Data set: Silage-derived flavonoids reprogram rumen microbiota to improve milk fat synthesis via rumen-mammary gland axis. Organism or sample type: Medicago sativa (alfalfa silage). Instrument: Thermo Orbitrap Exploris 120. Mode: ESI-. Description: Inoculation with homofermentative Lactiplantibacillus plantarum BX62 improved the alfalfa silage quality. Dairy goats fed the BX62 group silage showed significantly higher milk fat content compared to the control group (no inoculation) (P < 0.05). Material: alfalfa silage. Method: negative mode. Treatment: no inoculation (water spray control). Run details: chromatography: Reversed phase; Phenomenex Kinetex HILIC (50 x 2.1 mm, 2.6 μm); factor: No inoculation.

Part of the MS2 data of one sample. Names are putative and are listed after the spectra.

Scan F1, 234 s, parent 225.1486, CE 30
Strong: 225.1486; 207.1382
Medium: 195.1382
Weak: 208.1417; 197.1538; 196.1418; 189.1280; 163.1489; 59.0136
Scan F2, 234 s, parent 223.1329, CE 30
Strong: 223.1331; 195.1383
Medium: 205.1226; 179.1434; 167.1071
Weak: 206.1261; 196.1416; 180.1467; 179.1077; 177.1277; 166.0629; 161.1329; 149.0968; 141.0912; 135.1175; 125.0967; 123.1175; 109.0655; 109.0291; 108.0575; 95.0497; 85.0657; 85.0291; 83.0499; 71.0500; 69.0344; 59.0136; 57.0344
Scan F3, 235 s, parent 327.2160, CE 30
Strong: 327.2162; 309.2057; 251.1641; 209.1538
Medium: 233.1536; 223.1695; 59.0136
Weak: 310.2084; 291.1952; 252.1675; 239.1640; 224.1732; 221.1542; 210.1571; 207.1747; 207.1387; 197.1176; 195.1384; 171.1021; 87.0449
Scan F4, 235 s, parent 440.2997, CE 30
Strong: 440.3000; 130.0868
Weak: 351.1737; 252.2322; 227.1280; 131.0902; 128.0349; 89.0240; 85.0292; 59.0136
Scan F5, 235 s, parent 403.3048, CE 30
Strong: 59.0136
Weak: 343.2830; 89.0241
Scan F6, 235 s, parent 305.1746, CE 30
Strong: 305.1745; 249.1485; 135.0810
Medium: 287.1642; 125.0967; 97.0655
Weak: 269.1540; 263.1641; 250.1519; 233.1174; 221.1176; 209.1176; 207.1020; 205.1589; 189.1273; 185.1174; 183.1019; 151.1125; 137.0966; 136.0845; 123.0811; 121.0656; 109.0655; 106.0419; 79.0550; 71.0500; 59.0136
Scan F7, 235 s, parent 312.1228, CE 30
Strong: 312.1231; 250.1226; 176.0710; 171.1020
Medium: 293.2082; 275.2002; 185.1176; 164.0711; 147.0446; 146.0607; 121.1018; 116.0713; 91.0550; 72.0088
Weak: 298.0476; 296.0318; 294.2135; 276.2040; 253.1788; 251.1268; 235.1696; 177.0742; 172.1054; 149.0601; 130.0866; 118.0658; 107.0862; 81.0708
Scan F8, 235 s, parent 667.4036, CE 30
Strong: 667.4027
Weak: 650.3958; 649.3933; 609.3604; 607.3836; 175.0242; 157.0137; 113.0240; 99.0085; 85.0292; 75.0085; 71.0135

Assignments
F1 (225.1486): Ion formula C13H21O3-; adduct and structure open. Class: Fatty Acyls. (p = 1.00).
Peak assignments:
- 225.1486 precursor
- 207.1382 C13H19O2- (H2O lost)
- 195.1382 C12H19O2- (CH2O lost)
- 163.1489 C12H19- (CH2O3 lost)
- 59.0136 C2H3O2- (C11H18O lost)
F2 (223.1329): Ion formula C13H19O3-; adduct and structure open. (p = 1.00).
Peak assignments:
- 223.1331 precursor
- 205.1226 C13H17O2- (H2O lost)
- 195.1383 C12H19O2- (CO lost)
- 179.1434 C12H19O- (CO2 lost)
- 179.1077 C11H15O2- (C2H4O lost)
- 177.1277 C12H17O- (CH2O2 lost)
- 167.1071 C10H15O2- (C3H4O lost)
- 161.1329 C12H17- (CH2O3 lost)
- 149.0968 C10H13O- (C3H6O2 lost)
- 125.0967 C8H13O- (C5H6O2 lost)
- 109.0655 C7H9O- (C6H10O2 lost)
- 71.0500 C4H7O- (C9H12O2 lost)
- 69.0344 C4H5O- (C9H14O2 lost)
- 59.0136 C2H3O2- (C11H16O lost)
- 57.0344 C3H5O- (C10H14O2 lost)
F3 (327.2160): Ion formula C18H31O5-; adduct and structure open.
Peak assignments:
- 327.2162 precursor
- 309.2057 C18H29O4- (H2O lost)
- 291.1952 C18H27O3- (2 H2O lost)
- 251.1641 C15H23O3- (C3H8O2 lost)
- 239.1640 C14H23O3- (C4H8O2 lost)
- 233.1536 C15H21O2- (C3H10O3 lost)
- 223.1695 C14H23O2- (C4H8O3 lost)
- 221.1542 C14H21O2- (C4H10O3 lost)
- 209.1538 C13H21O2- (C5H10O3 lost)
- 207.1747 C14H23O- (C4H8O4 lost)
- 197.1176 C11H17O3- (C7H14O2 lost)
- 195.1384 C12H19O2- (C6H12O3 lost)
- 59.0136 C2H3O2-
F4 (440.2997): Likely formula C24H43NO6 ([M-H]-, ion C24H42NO6-).
Peak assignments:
- 440.3000 precursor
- 252.2322 C16H30NO- (C8H12O5 lost)
- 130.0868 C6H12NO2-
- 85.0292 C4H5O2-
F5 (403.3048): Tentative composition C22H43O6-.
Peak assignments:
- 89.0241 C3H5O3-
- 59.0136 C2H3O2-
F6 (305.1746): Ion formula C18H25O4-; adduct and structure open. (p = 1.00).
Peak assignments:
- 305.1745 precursor
- 287.1642 C18H23O3- (H2O lost)
- 249.1485 C15H21O3- (C3H4O lost)
- 207.1020 C12H15O3- (C6H10O lost)
- 205.1589 C14H21O- (C4H4O3 lost)
- 135.0810 C9H11O- (C9H14O3 lost)
- 125.0967 C8H13O- (C10H12O3 lost)
- 123.0811 C8H11O- (C10H14O3 lost)
- 97.0655 C6H9O-
- 71.0500 C4H7O-
F7 (312.1228): Likely formula C18H19NO4 ([M-H]-, ion C18H18NO4-). (p = 0.99).
Candidates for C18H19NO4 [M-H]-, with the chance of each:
- O=C(NC(Cc1ccccc1)C(=O)O)C(O)Cc1ccccc1 (in silico), p=0.18
- O=C(O)C(Cc1ccccc1)NC1OC(=O)C2C3C=CC(C3)C12, p=0.03
- something else, p=0.79
Peak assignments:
- 312.1231 precursor
- 250.1226 C17H16NO- (CH2O3 lost)
- 176.0710 C10H10NO2- (C8H8O2 lost)
- 164.0711 C9H10NO2- (C9H8O2 lost)
- 149.0601 C9H9O2- (C9H9NO2 lost)
- 147.0446 C9H7O2- (C9H11NO2 lost)
- 146.0607 C9H8NO- (C9H10O3 lost)
- 130.0866 C6H12NO2- (C12H6O2 lost)
- 121.1018 C9H13- (C9H5NO4 lost)
- 118.0658 C8H8N- (C10H10O4 lost)
- 116.0713 C5H10NO2- (C13H8O2 lost)
- 107.0862 C8H11-
- 91.0550 C7H7-
- 81.0708 C6H9-
- 72.0088 C2H2NO2-
F8 (667.4036): Ion formula C36H59O11-; adduct and structure open. (p = 0.99).
Peak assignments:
- 667.4027 precursor
- 649.3933 C36H57O10- (H2O lost)
- 609.3604 C33H53O10- (C3H6O lost)
- 607.3836 C34H55O9- (C2H4O2 lost)
- 175.0242 C6H7O6-
- 157.0137 C6H5O5-
- 113.0240 C5H5O3-
- 99.0085 C4H3O3-
- 85.0292 C4H5O2-
- 75.0085 C2H3O3-
- 71.0135 C3H3O2-
